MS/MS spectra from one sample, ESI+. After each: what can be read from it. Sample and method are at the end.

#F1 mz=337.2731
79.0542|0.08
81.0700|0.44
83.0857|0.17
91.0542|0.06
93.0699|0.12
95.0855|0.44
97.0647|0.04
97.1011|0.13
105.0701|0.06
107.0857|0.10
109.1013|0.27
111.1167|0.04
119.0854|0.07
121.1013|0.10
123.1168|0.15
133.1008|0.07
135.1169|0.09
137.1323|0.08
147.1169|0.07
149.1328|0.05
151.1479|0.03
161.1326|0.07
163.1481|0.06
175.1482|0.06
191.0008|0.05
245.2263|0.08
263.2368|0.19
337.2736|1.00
The ion is C21H37O3+. (p = 1.00). Observed at 362 s.
Peak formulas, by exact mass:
m/z 337.2736 C21H37O3+ (precursor)
m/z 263.2368 C18H31O+ (C3H6O2 lost)
m/z 245.2263 C18H29+ (C3H8O3 lost)
m/z 175.1482 C13H19+
m/z 163.1481 C12H19+
m/z 161.1326 C12H17+
m/z 151.1479 C11H19+
m/z 149.1328 C11H17+
m/z 147.1169 C11H15+
m/z 137.1323 C10H17+
m/z 135.1169 C10H15+
m/z 133.1008 C10H13+
m/z 123.1168 C9H15+
m/z 121.1013 C9H13+
m/z 119.0854 C9H11+
m/z 111.1167 C8H15+
m/z 109.1013 C8H13+
m/z 107.0857 C8H11+
m/z 105.0701 C8H9+
m/z 97.1011 C7H13+
m/z 97.0647 C6H9O+
m/z 95.0855 C7H11+
m/z 93.0699 C7H9+
m/z 91.0542 C7H7+
m/z 83.0857 C6H11+
m/z 81.0700 C6H9+
m/z 79.0542 C6H7+

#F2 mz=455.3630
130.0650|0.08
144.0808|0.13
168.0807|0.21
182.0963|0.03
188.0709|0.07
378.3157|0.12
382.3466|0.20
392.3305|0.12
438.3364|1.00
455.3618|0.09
Ion C29H47N2O2+, likely [M+H]+ of C29H46N2O2; structure open. (p = 0.96). Observed at 368 s.
Candidates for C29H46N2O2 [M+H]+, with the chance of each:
CCCCCCCCCCCCCCCCCC1NC(C(=O)O)Cc2c1[nH]c1ccccc21 (in silico): 0.20
none of these: 0.80
Peak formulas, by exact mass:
m/z 455.3618 C29H47N2O2+ (precursor)
m/z 438.3364 C29H44NO2+ (NH3 lost)
m/z 392.3305 C28H42N+ (CH5NO2 lost)
m/z 382.3466 C27H44N+ (C2H3NO2 lost)
m/z 378.3157 C27H40N+ (C2H7NO2 lost)
m/z 188.0709 C11H10NO2+
m/z 168.0807 C12H10N+
m/z 144.0808 C10H10N+
m/z 130.0650 C9H8N+

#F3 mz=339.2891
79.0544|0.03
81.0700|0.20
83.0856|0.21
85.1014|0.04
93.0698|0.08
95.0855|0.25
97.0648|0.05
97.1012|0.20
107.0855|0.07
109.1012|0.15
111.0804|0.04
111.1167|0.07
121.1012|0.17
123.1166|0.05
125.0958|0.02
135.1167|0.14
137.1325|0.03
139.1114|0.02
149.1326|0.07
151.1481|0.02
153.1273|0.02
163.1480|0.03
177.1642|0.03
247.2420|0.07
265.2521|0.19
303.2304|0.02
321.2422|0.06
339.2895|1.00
The ion is C21H39O3+. (p = 1.00). Observed at 385 s.
Peak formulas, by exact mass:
m/z 339.2895 C21H39O3+ (precursor)
m/z 265.2521 C18H33O+ (C3H6O2 lost)
m/z 247.2420 C18H31+ (C3H8O3 lost)
m/z 177.1642 C13H21+
m/z 163.1480 C12H19+
m/z 153.1273 C10H17O+
m/z 151.1481 C11H19+
m/z 149.1326 C11H17+
m/z 139.1114 C9H15O+
m/z 137.1325 C10H17+
m/z 135.1167 C10H15+
m/z 125.0958 C8H13O+
m/z 123.1166 C9H15+
m/z 121.1012 C9H13+
m/z 111.1167 C8H15+
m/z 111.0804 C7H11O+
m/z 109.1012 C8H13+
m/z 107.0855 C8H11+
m/z 97.1012 C7H13+
m/z 97.0648 C6H9O+
m/z 95.0855 C7H11+
m/z 93.0698 C7H9+
m/z 85.1014 C6H13+
m/z 83.0856 C6H11+
m/z 81.0700 C6H9+
m/z 79.0544 C6H7+

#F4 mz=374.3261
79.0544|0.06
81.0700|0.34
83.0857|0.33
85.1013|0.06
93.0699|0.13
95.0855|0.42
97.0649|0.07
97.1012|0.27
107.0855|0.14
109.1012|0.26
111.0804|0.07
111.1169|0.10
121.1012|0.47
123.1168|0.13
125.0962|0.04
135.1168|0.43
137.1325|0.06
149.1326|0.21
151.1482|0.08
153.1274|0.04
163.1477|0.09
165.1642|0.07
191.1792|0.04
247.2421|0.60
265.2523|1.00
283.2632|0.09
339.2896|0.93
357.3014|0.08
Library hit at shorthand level: MG 18:1 | C21H40O4 | [M+NH4]+. Observed at 386 s.
Peak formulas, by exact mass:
m/z 339.2896 C21H39O3+ (H2O + NH3 lost)
m/z 265.2523 C18H33O+
m/z 247.2421 C18H31+
m/z 191.1792 C14H23+
m/z 165.1642 C12H21+
m/z 163.1477 C12H19+
m/z 153.1274 C10H17O+
m/z 151.1482 C11H19+
m/z 149.1326 C11H17+
m/z 137.1325 C10H17+
m/z 135.1168 C10H15+
m/z 125.0962 C8H13O+
m/z 123.1168 C9H15+
m/z 121.1012 C9H13+
m/z 111.1169 C8H15+
m/z 111.0804 C7H11O+
m/z 109.1012 C8H13+
m/z 107.0855 C8H11+
m/z 97.1012 C7H13+
m/z 97.0649 C6H9O+
m/z 95.0855 C7H11+
m/z 93.0699 C7H9+
m/z 85.1013 C6H13+
m/z 83.0857 C6H11+
m/z 81.0700 C6H9+
m/z 79.0544 C6H7+

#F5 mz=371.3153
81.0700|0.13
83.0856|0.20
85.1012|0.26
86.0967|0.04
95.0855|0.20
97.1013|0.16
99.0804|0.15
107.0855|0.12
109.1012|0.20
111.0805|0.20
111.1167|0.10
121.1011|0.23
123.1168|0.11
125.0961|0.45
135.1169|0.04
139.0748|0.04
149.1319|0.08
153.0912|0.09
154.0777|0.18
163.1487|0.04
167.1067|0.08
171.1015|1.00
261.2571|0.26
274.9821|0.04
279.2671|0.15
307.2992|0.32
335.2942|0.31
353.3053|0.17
Ion C22H43O4+, likely [M+H]+ of C22H42O4; structure open. (p = 0.90). Observed at 397 s.
Peak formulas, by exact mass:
m/z 353.3053 C22H41O3+ (H2O lost)
m/z 335.2942 C22H39O2+ (2 H2O lost)
m/z 307.2992 C21H39O+ (CH2O2 + H2O lost)
m/z 279.2671 C19H35O+ (C3H8O3 lost)
m/z 261.2571 C19H33+
m/z 171.1015 C9H15O3+
m/z 167.1067 C10H15O2+
m/z 153.0912 C9H13O2+
m/z 149.1319 C11H17+
m/z 125.0961 C8H13O+
m/z 123.1168 C9H15+
m/z 121.1011 C9H13+
m/z 111.1167 C8H15+
m/z 111.0805 C7H11O+
m/z 109.1012 C8H13+
m/z 107.0855 C8H11+
m/z 99.0804 C6H11O+
m/z 97.1013 C7H13+
m/z 95.0855 C7H11+
m/z 85.1012 C6H13+
m/z 83.0856 C6H11+
m/z 81.0700 C6H9+

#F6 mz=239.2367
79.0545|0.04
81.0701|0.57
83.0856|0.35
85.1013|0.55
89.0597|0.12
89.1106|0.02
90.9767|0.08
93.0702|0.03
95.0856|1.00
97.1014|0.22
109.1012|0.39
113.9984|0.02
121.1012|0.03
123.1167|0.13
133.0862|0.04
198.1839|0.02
The ion is C16H31O+. (p = 1.00). Observed at 402 s.
Peak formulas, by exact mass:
m/z 123.1167 C9H15+
m/z 109.1012 C8H13+
m/z 97.1014 C7H13+
m/z 95.0856 C7H11+
m/z 85.1013 C6H13+
m/z 83.0856 C6H11+
m/z 81.0701 C6H9+

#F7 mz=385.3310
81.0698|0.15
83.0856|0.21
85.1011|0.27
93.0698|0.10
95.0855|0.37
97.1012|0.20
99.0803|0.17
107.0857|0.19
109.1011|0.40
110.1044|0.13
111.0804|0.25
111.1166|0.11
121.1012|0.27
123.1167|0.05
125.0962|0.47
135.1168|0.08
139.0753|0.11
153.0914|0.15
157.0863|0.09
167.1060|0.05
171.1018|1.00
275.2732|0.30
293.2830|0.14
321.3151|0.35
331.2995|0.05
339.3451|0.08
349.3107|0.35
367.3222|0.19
Ion C23H45O4+, likely [M+H]+ of C23H44O4; structure open. (p = 0.84). Observed at 412 s.
Peak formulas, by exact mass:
m/z 367.3222 C23H43O3+ (H2O lost)
m/z 349.3107 C23H41O2+ (2 H2O lost)
m/z 331.2995 C23H39O+ (3 H2O lost)
m/z 321.3151 C22H41O+ (CH2O2 + H2O lost)
m/z 293.2830 C20H37O+ (C3H8O3 lost)
m/z 275.2732 C20H35+
m/z 171.1018 C9H15O3+
m/z 167.1060 C10H15O2+
m/z 157.0863 C8H13O3+
m/z 153.0914 C9H13O2+
m/z 139.0753 C8H11O2+
m/z 135.1168 C10H15+
m/z 125.0962 C8H13O+
m/z 123.1167 C9H15+
m/z 121.1012 C9H13+
m/z 111.1166 C8H15+
m/z 111.0804 C7H11O+
m/z 109.1011 C8H13+
m/z 107.0857 C8H11+
m/z 99.0803 C6H11O+
m/z 97.1012 C7H13+
m/z 95.0855 C7H11+
m/z 93.0698 C7H9+
m/z 85.1011 C6H13+
m/z 83.0856 C6H11+
m/z 81.0698 C6H9+

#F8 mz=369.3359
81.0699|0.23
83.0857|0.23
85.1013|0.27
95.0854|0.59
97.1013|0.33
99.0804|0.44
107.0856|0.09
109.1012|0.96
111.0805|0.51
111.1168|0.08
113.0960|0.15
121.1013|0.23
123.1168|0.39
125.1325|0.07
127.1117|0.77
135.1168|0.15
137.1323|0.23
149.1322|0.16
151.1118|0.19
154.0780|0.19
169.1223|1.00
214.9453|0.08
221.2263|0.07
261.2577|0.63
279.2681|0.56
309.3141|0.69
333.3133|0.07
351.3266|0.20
Ion formula probably C23H45O3+. (p = 0.77). Observed at 424 s.
Peak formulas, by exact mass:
m/z 351.3266 C23H43O2+ (H2O lost)
m/z 309.3141 C21H41O+ (C2H4O2 lost)
m/z 279.2681 C19H35O+ (C4H10O2 lost)
m/z 221.2263 C16H29+
m/z 169.1223 C10H17O2+
m/z 151.1118 C10H15O+
m/z 149.1322 C11H17+
m/z 137.1323 C10H17+
m/z 135.1168 C10H15+
m/z 127.1117 C8H15O+
m/z 125.1325 C9H17+
m/z 123.1168 C9H15+
m/z 121.1013 C9H13+
m/z 113.0960 C7H13O+
m/z 111.1168 C8H15+
m/z 111.0805 C7H11O+
m/z 109.1012 C8H13+
m/z 107.0856 C8H11+
m/z 99.0804 C6H11O+
m/z 97.1013 C7H13+
m/z 95.0854 C7H11+
m/z 85.1013 C6H13+
m/z 83.0857 C6H11+
m/z 81.0699 C6H9+

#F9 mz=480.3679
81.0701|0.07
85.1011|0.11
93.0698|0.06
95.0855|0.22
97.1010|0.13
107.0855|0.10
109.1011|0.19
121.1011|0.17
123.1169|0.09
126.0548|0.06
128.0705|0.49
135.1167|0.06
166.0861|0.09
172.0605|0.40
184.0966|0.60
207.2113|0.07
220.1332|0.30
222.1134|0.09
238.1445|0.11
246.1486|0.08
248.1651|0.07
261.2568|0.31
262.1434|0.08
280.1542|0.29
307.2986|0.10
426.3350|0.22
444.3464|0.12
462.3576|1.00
Ion C28H50NO5+, likely [M+H]+ of C28H49NO5; structure open. (p = 0.83). Observed at 434 s.
Peak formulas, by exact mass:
m/z 462.3576 C28H48NO4+ (H2O lost)
m/z 444.3464 C28H46NO3+ (2 H2O lost)
m/z 426.3350 C28H44NO2+ (3 H2O lost)
m/z 307.2986 C21H39O+
m/z 280.1542 C15H22NO4+
m/z 262.1434 C15H20NO3+
m/z 261.2568 C19H33+
m/z 248.1651 C15H22NO2+
m/z 246.1486 C15H20NO2+
m/z 238.1445 C13H20NO3+
m/z 222.1134 C12H16NO3+
m/z 220.1332 C13H18NO2+
m/z 207.2113 C15H27+
m/z 184.0966 C9H14NO3+
m/z 172.0605 C7H10NO4+
m/z 166.0861 C9H12NO2+
m/z 135.1167 C10H15+
m/z 128.0705 C6H10NO2+
m/z 126.0548 C6H8NO2+
m/z 123.1169 C9H15+
m/z 121.1011 C9H13+
m/z 109.1011 C8H13+
m/z 107.0855 C8H11+
m/z 97.1010 C7H13+
m/z 95.0855 C7H11+
m/z 93.0698 C7H9+
m/z 85.1011 C6H13+
m/z 81.0701 C6H9+

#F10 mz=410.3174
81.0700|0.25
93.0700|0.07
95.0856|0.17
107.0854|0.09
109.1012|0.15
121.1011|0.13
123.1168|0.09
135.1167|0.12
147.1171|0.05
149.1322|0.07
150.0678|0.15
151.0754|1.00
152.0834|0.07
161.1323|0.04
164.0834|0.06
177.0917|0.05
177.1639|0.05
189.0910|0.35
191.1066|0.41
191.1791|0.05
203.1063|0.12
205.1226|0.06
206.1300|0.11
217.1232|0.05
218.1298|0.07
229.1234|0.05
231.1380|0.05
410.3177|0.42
The ion is best explained as C28H42O2+. Observed at 442 s.
Peak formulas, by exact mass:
m/z 410.3177 C28H42O2+ (precursor)
m/z 231.1380 C15H19O2+
m/z 229.1234 C15H17O2+
m/z 217.1232 C14H17O2+
m/z 206.1300 C13H18O2+•
m/z 205.1226 C13H17O2+
m/z 203.1063 C13H15O2+
m/z 191.1791 C14H23+
m/z 191.1066 C12H15O2+
m/z 189.0910 C12H13O2+
m/z 177.1639 C13H21+
m/z 177.0917 C11H13O2+
m/z 161.1323 C12H17+
m/z 151.0754 C9H11O2+
m/z 150.0678 C9H10O2+•
m/z 149.1322 C11H17+
m/z 147.1171 C11H15+
m/z 135.1167 C10H15+
m/z 123.1168 C9H15+
m/z 121.1011 C9H13+
m/z 109.1012 C8H13+
m/z 107.0854 C8H11+
m/z 95.0856 C7H11+
m/z 93.0700 C7H9+
m/z 81.0700 C6H9+

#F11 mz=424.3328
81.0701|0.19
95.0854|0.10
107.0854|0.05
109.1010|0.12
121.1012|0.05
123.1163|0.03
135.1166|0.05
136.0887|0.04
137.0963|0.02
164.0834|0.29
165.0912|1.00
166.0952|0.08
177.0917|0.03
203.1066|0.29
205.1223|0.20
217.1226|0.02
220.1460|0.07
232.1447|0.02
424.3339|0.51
Precursor ion composition C29H44O2+; no structure assigned. Observed at 452 s.
Peak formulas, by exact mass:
m/z 424.3339 C29H44O2+ (precursor)
m/z 205.1223 C13H17O2+
m/z 203.1066 C13H15O2+
m/z 165.0912 C10H13O2+
m/z 164.0834 C10H12O2+•
m/z 135.1166 C10H15+
m/z 121.1012 C9H13+
m/z 109.1010 C8H13+
m/z 107.0854 C8H11+
m/z 95.0854 C7H11+
m/z 81.0701 C6H9+

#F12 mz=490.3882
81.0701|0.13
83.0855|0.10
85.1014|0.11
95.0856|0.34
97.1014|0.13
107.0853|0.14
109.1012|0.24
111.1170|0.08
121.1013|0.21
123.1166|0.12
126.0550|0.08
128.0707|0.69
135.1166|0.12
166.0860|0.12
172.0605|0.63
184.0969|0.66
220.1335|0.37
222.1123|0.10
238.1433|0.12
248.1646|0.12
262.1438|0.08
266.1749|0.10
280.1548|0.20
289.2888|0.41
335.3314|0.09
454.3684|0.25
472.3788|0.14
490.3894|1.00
The ion is C30H52NO4+. (p = 0.98). Observed at 456 s.
Peak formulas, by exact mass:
m/z 490.3894 C30H52NO4+ (precursor)
m/z 472.3788 C30H50NO3+ (H2O lost)
m/z 454.3684 C30H48NO2+ (2 H2O lost)
m/z 335.3314 C23H43O+
m/z 289.2888 C21H37+
m/z 280.1548 C15H22NO4+
m/z 266.1749 C15H24NO3+
m/z 262.1438 C15H20NO3+
m/z 248.1646 C15H22NO2+
m/z 238.1433 C13H20NO3+
m/z 222.1123 C12H16NO3+
m/z 220.1335 C13H18NO2+
m/z 184.0969 C9H14NO3+
m/z 172.0605 C7H10NO4+
m/z 166.0860 C9H12NO2+
m/z 135.1166 C10H15+
m/z 128.0707 C6H10NO2+
m/z 126.0550 C6H8NO2+
m/z 123.1166 C9H15+
m/z 121.1013 C9H13+
m/z 111.1170 C8H15+
m/z 109.1012 C8H13+
m/z 107.0853 C8H11+
m/z 97.1014 C7H13+
m/z 95.0856 C7H11+
m/z 85.1014 C6H13+
m/z 83.0855 C6H11+
m/z 81.0701 C6H9+

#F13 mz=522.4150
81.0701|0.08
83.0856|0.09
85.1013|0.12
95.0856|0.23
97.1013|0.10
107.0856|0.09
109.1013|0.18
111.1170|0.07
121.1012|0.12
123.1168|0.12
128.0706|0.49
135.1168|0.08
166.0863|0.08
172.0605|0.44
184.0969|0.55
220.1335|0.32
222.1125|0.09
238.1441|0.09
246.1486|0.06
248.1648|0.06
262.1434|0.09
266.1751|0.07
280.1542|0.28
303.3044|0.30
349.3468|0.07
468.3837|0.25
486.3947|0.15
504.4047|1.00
Ion C31H56NO5+, likely [M+H]+ of C31H55NO5; structure open. (p = 0.87). Observed at 463 s.
Peak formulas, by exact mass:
m/z 504.4047 C31H54NO4+ (H2O lost)
m/z 486.3947 C31H52NO3+ (2 H2O lost)
m/z 468.3837 C31H50NO2+ (3 H2O lost)
m/z 349.3468 C24H45O+
m/z 303.3044 C22H39+
m/z 280.1542 C15H22NO4+
m/z 266.1751 C15H24NO3+
m/z 262.1434 C15H20NO3+
m/z 248.1648 C15H22NO2+
m/z 246.1486 C15H20NO2+
m/z 238.1441 C13H20NO3+
m/z 222.1125 C12H16NO3+
m/z 220.1335 C13H18NO2+
m/z 184.0969 C9H14NO3+
m/z 172.0605 C7H10NO4+
m/z 166.0863 C9H12NO2+
m/z 135.1168 C10H15+
m/z 128.0706 C6H10NO2+
m/z 123.1168 C9H15+
m/z 121.1012 C9H13+
m/z 111.1170 C8H15+
m/z 109.1013 C8H13+
m/z 107.0856 C8H11+
m/z 97.1013 C7H13+
m/z 95.0856 C7H11+
m/z 85.1013 C6H13+
m/z 83.0856 C6H11+
m/z 81.0701 C6H9+

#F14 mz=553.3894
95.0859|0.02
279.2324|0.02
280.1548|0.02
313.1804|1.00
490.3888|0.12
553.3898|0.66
Ion C30H58NaO5S+, likely [M+Na]+ of C30H58O5S; structure open. Another ion of the same compound would help confirm this. (p = 0.92). Observed at 470 s.
Peak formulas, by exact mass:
m/z 553.3898 C30H58NaO5S+ (precursor)
m/z 313.1804 C15H30NaO3S+

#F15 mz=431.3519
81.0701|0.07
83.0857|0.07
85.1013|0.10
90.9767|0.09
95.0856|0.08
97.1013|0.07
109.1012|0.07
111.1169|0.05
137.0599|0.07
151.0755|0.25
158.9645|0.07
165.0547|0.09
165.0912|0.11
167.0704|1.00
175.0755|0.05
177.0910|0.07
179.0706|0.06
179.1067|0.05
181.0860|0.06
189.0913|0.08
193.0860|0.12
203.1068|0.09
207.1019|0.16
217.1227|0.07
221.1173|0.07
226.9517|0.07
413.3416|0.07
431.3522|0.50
The ion is C28H47O3+. (p = 0.99). Observed at 478 s.
Peak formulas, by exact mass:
m/z 431.3522 C28H47O3+ (precursor)
m/z 413.3416 C28H45O2+ (H2O lost)
m/z 221.1173 C13H17O3+
m/z 217.1227 C14H17O2+
m/z 207.1019 C12H15O3+
m/z 203.1068 C13H15O2+
m/z 193.0860 C11H13O3+
m/z 189.0913 C12H13O2+
m/z 181.0860 C10H13O3+
m/z 179.1067 C11H15O2+
m/z 179.0706 C10H11O3+
m/z 177.0910 C11H13O2+
m/z 175.0755 C11H11O2+
m/z 167.0704 C9H11O3+
m/z 165.0912 C10H13O2+
m/z 165.0547 C9H9O3+
m/z 151.0755 C9H11O2+
m/z 137.0599 C8H9O2+
m/z 111.1169 C8H15+
m/z 109.1012 C8H13+
m/z 97.1013 C7H13+
m/z 95.0856 C7H11+
m/z 85.1013 C6H13+
m/z 83.0857 C6H11+
m/z 81.0701 C6H9+

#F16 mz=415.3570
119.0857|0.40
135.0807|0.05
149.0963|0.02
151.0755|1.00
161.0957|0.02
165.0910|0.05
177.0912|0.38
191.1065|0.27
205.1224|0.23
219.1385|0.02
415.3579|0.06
The ion is C28H47O2+. (p = 0.98). Observed at 480 s.
Peak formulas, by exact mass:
m/z 415.3579 C28H47O2+ (precursor)
m/z 205.1224 C13H17O2+
m/z 191.1065 C12H15O2+
m/z 177.0912 C11H13O2+
m/z 165.0910 C10H13O2+
m/z 151.0755 C9H11O2+
m/z 135.0807 C9H11O+
m/z 119.0857 C9H11+

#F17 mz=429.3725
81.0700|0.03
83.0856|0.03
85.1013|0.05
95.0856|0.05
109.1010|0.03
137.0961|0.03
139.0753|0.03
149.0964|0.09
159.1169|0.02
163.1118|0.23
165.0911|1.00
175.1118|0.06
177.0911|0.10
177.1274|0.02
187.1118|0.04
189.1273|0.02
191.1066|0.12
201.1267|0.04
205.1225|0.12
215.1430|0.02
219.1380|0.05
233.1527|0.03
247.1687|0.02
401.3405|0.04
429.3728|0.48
The ion is C29H49O2+. Likely class: Prenol lipids. (p = 0.99). Observed at 490 s.
Peak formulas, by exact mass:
m/z 429.3728 C29H49O2+ (precursor)
m/z 219.1380 C14H19O2+
m/z 205.1225 C13H17O2+
m/z 201.1267 C14H17O+
m/z 191.1066 C12H15O2+
m/z 177.0911 C11H13O2+
m/z 175.1118 C12H15O+
m/z 165.0911 C10H13O2+
m/z 163.1118 C11H15O+
m/z 149.0964 C10H13O+
m/z 95.0856 C7H11+
m/z 85.1013 C6H13+

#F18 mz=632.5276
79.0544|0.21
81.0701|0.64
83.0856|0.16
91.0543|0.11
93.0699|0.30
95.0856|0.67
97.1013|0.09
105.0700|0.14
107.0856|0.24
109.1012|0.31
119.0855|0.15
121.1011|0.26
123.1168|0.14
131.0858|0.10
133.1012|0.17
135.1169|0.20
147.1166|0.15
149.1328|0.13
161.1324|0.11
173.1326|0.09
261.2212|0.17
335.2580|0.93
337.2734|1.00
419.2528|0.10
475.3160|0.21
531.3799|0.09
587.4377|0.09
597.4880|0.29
DG 18:2_18:3, C39H66O5, [M+NH4]+; diacylglycerol by its class-specific fragments. Chain lengths come from the fragments; sn-positions and double-bond positions are open. Observed at 490 s.
Peak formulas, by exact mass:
m/z 597.4880 C39H65O4+ (H2O + NH3 lost)
m/z 337.2734 C21H37O3+
m/z 335.2580 C21H35O3+
m/z 261.2212 C18H29O+
m/z 173.1326 C13H17+
m/z 161.1324 C12H17+
m/z 149.1328 C11H17+
m/z 147.1166 C11H15+
m/z 135.1169 C10H15+
m/z 133.1012 C10H13+
m/z 131.0858 C10H11+
m/z 123.1168 C9H15+
m/z 121.1011 C9H13+
m/z 119.0855 C9H11+
m/z 109.1012 C8H13+
m/z 107.0856 C8H11+
m/z 105.0700 C8H9+
m/z 97.1013 C7H13+
m/z 95.0856 C7H11+
m/z 93.0699 C7H9+
m/z 91.0543 C7H7+
m/z 83.0856 C6H11+
m/z 81.0701 C6H9+
m/z 79.0544 C6H7+

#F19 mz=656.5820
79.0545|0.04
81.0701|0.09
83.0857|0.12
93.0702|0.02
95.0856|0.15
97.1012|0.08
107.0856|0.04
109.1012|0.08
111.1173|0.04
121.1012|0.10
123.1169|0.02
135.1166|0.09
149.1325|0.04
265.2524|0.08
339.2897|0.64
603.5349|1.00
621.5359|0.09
Ion formula probably C39H78NO6+. Another ion of the same compound would help confirm this. (p = 0.56). Observed at 498 s.
Peak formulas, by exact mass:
m/z 603.5349 C39H71O4+ (2 H2O + NH3 lost)
m/z 339.2897 C21H39O3+
m/z 265.2524 C18H33O+
m/z 135.1166 C10H15+
m/z 121.1012 C9H13+
m/z 109.1012 C8H13+
m/z 107.0856 C8H11+
m/z 97.1012 C7H13+
m/z 95.0856 C7H11+
m/z 83.0857 C6H11+
m/z 81.0701 C6H9+

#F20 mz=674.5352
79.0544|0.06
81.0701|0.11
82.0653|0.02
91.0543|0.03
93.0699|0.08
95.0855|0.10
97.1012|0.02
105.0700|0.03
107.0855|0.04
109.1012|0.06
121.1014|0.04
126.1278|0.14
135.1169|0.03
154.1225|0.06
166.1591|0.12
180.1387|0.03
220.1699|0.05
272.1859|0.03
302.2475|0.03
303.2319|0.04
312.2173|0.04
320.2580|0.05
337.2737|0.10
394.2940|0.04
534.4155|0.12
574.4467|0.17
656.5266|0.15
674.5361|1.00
Best formula C41H71NO6 as [M+H]+; not identified further. Observed at 504 s.
Peak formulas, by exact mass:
m/z 674.5361 C41H72NO6+ (precursor)
m/z 656.5266 C41H70NO5+ (H2O lost)
m/z 574.4467 C35H60NO5+
m/z 534.4155 C32H56NO5+
m/z 394.2940 C23H40NO4+
m/z 337.2737 C21H37O3+
m/z 320.2580 C20H34NO2+
m/z 312.2173 C17H30NO4+
m/z 303.2319 C20H31O2+
m/z 302.2475 C20H32NO+
m/z 272.1859 C14H26NO4+
m/z 220.1699 C14H22NO+
m/z 180.1387 C11H18NO+
m/z 166.1591 C11H20N+
m/z 154.1225 C9H16NO+
m/z 135.1169 C10H15+
m/z 126.1278 C8H16N+
m/z 121.1014 C9H13+
m/z 109.1012 C8H13+
m/z 107.0855 C8H11+
m/z 105.0700 C8H9+
m/z 97.1012 C7H13+
m/z 95.0855 C7H11+
m/z 93.0699 C7H9+
m/z 91.0543 C7H7+
m/z 82.0653 C5H8N+
m/z 81.0701 C6H9+
m/z 79.0544 C6H7+

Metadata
Sample origin: Homo sapiens
Mass spectrometer: Q Exactive
Study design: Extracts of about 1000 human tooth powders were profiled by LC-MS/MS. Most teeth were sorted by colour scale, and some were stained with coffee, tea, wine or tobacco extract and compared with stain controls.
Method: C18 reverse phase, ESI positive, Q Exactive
Material: tooth powder
Extract: methanol-water (1:1)
Clinical group: no disease reported
Data set: phase2 1000 teeth
Repository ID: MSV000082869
